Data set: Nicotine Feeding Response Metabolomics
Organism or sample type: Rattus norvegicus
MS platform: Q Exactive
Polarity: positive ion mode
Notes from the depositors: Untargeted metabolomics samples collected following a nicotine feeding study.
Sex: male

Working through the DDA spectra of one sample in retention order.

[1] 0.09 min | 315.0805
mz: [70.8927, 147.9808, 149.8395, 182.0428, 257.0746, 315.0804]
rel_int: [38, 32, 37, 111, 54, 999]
assignment: [null, null, null, "C6H9NNaO4+", "C8H14N2NaO6+ (loss of C2H2O2)", "C10H16N2NaO8+ precursor"]
Annotation: EDTA, O=C(O)CN(CCN(CC(=O)O)CC(=O)O)CC(=O)O; C10H16N2O8, [M+Na]+. No standard was run.
Ranked candidates for C10H16N2O8 [M+Na]+: EDTA, O=C(O)CN(CCN(CC(=O)O)CC(=O)O)CC(=O)O: 0.96; none of these: 0.04

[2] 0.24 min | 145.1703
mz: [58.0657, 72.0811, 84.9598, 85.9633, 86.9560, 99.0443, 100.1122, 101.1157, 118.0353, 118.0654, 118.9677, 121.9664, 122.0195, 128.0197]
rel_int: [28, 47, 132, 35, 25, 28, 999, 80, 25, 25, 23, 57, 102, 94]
assignment: [null, "C4H10N+ (loss of C4H11N)", null, null, null, null, "C6H14N+ (loss of C2H7N)", null, null, null, null, null, null, null]
Annotation: Likely formula C8H20N2 ([M+H]+, ion C8H21N2+).

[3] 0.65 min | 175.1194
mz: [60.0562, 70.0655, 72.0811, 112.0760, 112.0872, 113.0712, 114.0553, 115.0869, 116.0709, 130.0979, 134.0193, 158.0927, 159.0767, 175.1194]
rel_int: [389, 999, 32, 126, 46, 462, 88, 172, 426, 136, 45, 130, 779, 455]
assignment: [null, "C4H8N+", null, null, "C5H10N3+ (loss of CH5NO2)", "C5H9N2O+ (loss of CH6N2O)", "C5H8NO2+ (loss of CH7N3)", "C5H11N2O+ (loss of CH4N2O)", "C5H10NO2+ from *CCCC(N)C(=O)O", "C5H12N3O+ (loss of CH3NO)", null, "C6H12N3O2+ (loss of NH3)", null, "C6H15N4O2+ precursor"]
Annotation: Arginine, NC(N)=NCCCC(N)C(=O)O; C6H14N4O2, [M+H]+. No standard was run. Class: Carboxylic acids and derivatives.
Ranked candidates for C6H14N4O2 [M+H]+: Arginine, NC(N)=NCCCC(N)C(=O)O: 0.93; none of these: 0.07
